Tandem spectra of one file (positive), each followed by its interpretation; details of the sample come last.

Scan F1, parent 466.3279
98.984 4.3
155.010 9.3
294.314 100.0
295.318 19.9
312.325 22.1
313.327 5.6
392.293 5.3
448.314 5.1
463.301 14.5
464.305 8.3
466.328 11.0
C23H49NO6P+; most likely C23H48NO6P as [M+H]+. No structure assigned. Class: Glycerophospholipids. Retention 422 s.
Fragment ions: 98.984 = H4O4P+; 155.010 = C3H8O5P+; 294.314 = C20H40N+ (loss of C3H9O6P); 312.325 = C20H42NO+ (loss of C3H7O5P); 392.293 = C20H43NO4P+ (loss of C3H6O2); 448.314 = C23H47NO5P+ (loss of H2O); 466.328 = C23H49NO6P+ precursor
Ranked candidates for C23H48NO6P [M+H]+: CCCCCCCCC=CCCCCCCCCNCCOP(=O)(O)OCC(O)CO (in silico) (0.09); none of these (0.91)

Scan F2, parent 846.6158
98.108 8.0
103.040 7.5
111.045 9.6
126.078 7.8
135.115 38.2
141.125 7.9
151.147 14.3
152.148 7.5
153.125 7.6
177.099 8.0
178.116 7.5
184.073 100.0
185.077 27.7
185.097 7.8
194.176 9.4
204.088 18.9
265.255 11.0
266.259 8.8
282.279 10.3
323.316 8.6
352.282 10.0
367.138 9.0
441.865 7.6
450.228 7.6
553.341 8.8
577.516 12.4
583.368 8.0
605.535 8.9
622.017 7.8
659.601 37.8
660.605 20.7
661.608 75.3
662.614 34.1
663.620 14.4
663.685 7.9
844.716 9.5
Lipid: PS 40:1 (C46H88NO10P, [M+H]+). Only the total of carbons and double bonds is known. Retention 540 s.
Fragment ions: 103.040 = C4H7O3+; 111.045 = C6H7O2+; 135.115 = C10H15+; 151.147 = C11H19+; 185.097 = C13H13O+; 282.279 = C18H36NO+; 352.282 = C21H38NO3+; 577.516 = C37H69O4+; 605.535 = C35H73O7+; 660.605 = C39H83NO4P+ (loss of C7H6O6); 662.614 = C39H85NO4P+ (loss of C7H4O6)

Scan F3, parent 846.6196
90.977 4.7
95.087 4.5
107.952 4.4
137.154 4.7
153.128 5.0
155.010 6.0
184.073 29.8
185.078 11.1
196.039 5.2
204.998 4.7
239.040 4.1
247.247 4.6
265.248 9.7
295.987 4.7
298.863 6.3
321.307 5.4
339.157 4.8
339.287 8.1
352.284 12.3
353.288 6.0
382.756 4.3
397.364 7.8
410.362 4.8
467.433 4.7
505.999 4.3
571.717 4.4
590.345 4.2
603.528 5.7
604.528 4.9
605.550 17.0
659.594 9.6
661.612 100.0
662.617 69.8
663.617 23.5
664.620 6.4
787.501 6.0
Fragments are those of a phosphatidylserine. Mass fits PS 40:1, C46H88NO10P, as [M+H]+. Retention 981 s.
Fragment ions: 95.087 = C7H11+; 153.128 = C10H17O+; 155.010 = C3H8O5P+; 339.287 = C21H39O3+; 352.284 = C21H38NO3+; 397.364 = C25H49O3+; 410.362 = C25H48NO3+; 590.345 = C29H53NO9P+; 604.528 = C38H70NO4+; 605.550 = C39H73O4+; 659.594 = C43H79O4+ (loss of C3H10NO6P); 661.612 = C43H81O4+ (loss of C3H8NO6P); 662.617 = C39H85NO4P+ (loss of C7H4O6)

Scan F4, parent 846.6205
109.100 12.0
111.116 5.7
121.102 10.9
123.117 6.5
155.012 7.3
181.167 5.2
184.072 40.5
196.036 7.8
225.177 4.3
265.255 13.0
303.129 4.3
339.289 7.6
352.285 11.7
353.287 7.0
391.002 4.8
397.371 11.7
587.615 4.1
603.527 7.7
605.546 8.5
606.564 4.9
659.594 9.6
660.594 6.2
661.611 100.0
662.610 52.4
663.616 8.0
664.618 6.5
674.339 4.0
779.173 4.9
Level 3: PS 40:1 | C46H88NO10P | [M+H]+. Retention 982 s.
Fragment ions: 109.100 = C8H13+; 111.116 = C8H15+; 121.102 = C9H13+; 123.117 = C9H15+; 196.036 = C5H11NO5P+; 339.289 = C21H39O3+; 352.285 = C21H38NO3+; 587.615 = C41H79O+; 605.546 = C39H73O4+; 659.594 = C43H79O4+ (loss of C3H10NO6P); 660.594 = C42H78NO4+ (loss of C4H11O6P); 661.611 = C43H81O4+ (loss of C3H8NO6P); 662.610 = C42H80NO4+ (loss of C4H9O6P)

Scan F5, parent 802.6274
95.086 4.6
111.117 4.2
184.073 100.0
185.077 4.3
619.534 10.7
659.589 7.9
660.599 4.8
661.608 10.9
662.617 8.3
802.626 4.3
Ion formula C45H89NO8P+; adduct and structure open. Class: Glycerophospholipids. Retention 658 s.
Fragment ions: 95.086 = C7H11+; 111.117 = C8H15+; 660.599 = C39H83NO4P+ (loss of C6H6O4); 661.608 = C43H81O4+ (loss of C2H8NO4P); 662.617 = C39H85NO4P+ (loss of C6H4O4); 802.626 = C45H89NO8P+ precursor

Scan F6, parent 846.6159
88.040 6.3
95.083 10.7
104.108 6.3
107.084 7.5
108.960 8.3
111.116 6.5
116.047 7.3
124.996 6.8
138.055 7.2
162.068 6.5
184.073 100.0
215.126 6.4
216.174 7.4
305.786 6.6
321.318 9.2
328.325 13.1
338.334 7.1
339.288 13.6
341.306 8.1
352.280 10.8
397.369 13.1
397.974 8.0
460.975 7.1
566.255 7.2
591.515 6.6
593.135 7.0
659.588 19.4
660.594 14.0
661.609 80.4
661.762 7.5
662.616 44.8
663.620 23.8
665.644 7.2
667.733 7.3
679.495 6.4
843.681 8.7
[M+H]+ of PS 40:1, C46H88NO10P (rule-based lipid annotation). Only the total of carbons and double bonds is known. Retention 541 s.
Fragment ions: 88.040 = C3H6NO2+; 107.084 = C8H11+; 111.116 = C8H15+; 138.055 = C7H8NO2+; 215.126 = C11H19O4+; 216.174 = C15H22N+; 339.288 = C21H39O3+; 341.306 = C21H41O3+; 397.369 = C25H49O3+; 591.515 = C34H71O7+; 660.594 = C42H78NO4+ (loss of C4H11O6P); 661.609 = C43H81O4+ (loss of C3H8NO6P); 662.616 = C39H85NO4P+ (loss of C7H4O6); 665.644 = C43H85O4+ (loss of C3H4NO6P)

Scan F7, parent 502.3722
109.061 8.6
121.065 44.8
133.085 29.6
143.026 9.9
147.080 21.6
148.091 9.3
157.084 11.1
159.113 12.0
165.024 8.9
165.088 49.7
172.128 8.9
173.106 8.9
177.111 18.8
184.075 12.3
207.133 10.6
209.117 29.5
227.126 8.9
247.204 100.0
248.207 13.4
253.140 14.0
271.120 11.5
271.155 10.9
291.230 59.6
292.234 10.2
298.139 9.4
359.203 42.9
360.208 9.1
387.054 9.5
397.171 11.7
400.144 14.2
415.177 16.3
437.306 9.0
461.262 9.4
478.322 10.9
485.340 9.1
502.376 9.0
C27H52NO7+; most likely C27H48O7 as [M+NH4]+. No structure assigned. Class: Benzene and substituted derivatives. Retention 414 s.
Fragment ions: 121.065 = C8H9O+; 147.080 = C10H11O+; 209.117 = C12H17O3+; 227.126 = C12H19O4+; 247.204 = C17H27O+; 271.155 = C14H23O5+; 359.203 = C18H31O7+ (loss of C9H21N); 502.376 = C27H52NO7+ precursor
Ranked candidates for C27H48O7 [M+NH4]+: CCCCCCC(C)(C)c1ccc(OCCOCCOCCOCCOCCOCCO)cc1 (0.24); CCCCCCCCCc1ccc(OCCOCCOCCOCCOCCOCCO)cc1 (0.22); CCCCCCCCCc1ccccc1OCCOCCOCCOCCOCCOCCO (0.04); none of these (0.50)

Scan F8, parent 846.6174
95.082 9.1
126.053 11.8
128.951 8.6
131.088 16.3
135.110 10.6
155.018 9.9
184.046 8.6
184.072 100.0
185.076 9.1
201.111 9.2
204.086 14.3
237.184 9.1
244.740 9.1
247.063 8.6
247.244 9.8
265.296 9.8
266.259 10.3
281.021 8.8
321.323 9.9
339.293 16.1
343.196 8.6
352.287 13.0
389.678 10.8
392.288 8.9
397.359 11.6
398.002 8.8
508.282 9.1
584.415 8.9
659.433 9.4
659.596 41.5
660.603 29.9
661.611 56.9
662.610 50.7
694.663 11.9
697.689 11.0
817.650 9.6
PS 40:1, C46H88NO10P, [M+H]+; phosphatidylserine by its class-specific fragments. Retention 527 s.
Fragment ions: 155.018 = C3H7O7+; 184.046 = C4H10NO7+; 201.111 = C10H17O4+; 204.086 = C8H14NO5+; 237.184 = C15H25O2+; 392.288 = C20H43NO4P+; 659.596 = C43H79O4+ (loss of C3H10NO6P); 660.603 = C39H83NO4P+ (loss of C7H6O6); 661.611 = C43H81O4+ (loss of C3H8NO6P)

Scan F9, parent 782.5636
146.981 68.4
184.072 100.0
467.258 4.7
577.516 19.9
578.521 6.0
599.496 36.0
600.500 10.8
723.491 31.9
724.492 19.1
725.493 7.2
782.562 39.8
Ion formula C42H82NNaO8P+; adduct and structure open. Class: Glycerophospholipids. Retention 544 s.
Fragment ions: 146.981 = C2H5NaO4P+; 723.491 = C39H73NaO8P+ (loss of C3H9N); 724.492 = C38H72NNaO8P+ (loss of C4H10); 782.562 = C42H82NNaO8P+ precursor

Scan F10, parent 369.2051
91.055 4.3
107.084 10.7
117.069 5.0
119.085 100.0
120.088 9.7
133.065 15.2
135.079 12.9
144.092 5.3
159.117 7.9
Ion formula C23H29O4+; adduct and structure open. Class: Benzene and substituted derivatives. Retention 439 s.
Fragment ions: 91.055 = C7H7+; 107.084 = C8H11+; 117.069 = C9H9+; 119.085 = C9H11+; 133.065 = C9H9O+; 135.079 = C9H11O+; 159.117 = C12H15+
Ranked candidates for C23H28O4 [M+H]+: Cc1ccc(C2OCC3(CO2)COC(c2ccc(C)cc2C)OC3)c(C)c1 (0.06); Cc1cc(C)cc(C2OCC3(CO2)COC(c2cc(C)cc(C)c2)OC3)c1 (0.05); Cc1ccc(C2OCC3(CO2)COC(c2ccc(C)c(C)c2)OC3)cc1C (in silico) (0.05); Cc1ccc(C)c(C2OCC3(CO2)COC(c2cc(C)ccc2C)OC3)c1 (0.04); Cc1cccc(C)c1C1OCC2(CO1)COC(c1c(C)cccc1C)OC2 (0.03); none of these (0.77)

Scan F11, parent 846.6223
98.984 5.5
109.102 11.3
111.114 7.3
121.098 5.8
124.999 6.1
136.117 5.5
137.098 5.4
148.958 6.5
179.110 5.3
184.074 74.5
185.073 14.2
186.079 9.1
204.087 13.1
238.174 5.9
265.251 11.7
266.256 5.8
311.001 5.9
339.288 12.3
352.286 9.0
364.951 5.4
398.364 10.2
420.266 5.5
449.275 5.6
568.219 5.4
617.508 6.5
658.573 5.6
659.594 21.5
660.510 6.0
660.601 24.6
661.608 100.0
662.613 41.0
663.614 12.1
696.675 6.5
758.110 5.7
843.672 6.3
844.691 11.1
Lipid: PS 40:1 (C46H88NO10P, [M+H]+). Retention 608 s.
Fragment ions: 98.984 = H4O4P+; 109.102 = C8H13+; 204.087 = C8H14NO5+; 265.251 = C18H33O+; 339.288 = C21H39O3+; 352.286 = C21H38NO3+; 398.364 = C24H48NO3+; 617.508 = C39H69O5+; 658.573 = C42H76NO4+ (loss of C4H13O6P); 659.594 = C43H79O4+ (loss of C3H10NO6P); 660.601 = C39H83NO4P+ (loss of C7H6O6)

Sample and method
Organism: Homo sapiens
Acquired on: maXis
Preparation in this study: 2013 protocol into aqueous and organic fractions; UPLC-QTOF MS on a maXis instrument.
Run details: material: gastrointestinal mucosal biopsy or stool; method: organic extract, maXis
Title: Human dataset
MassIVE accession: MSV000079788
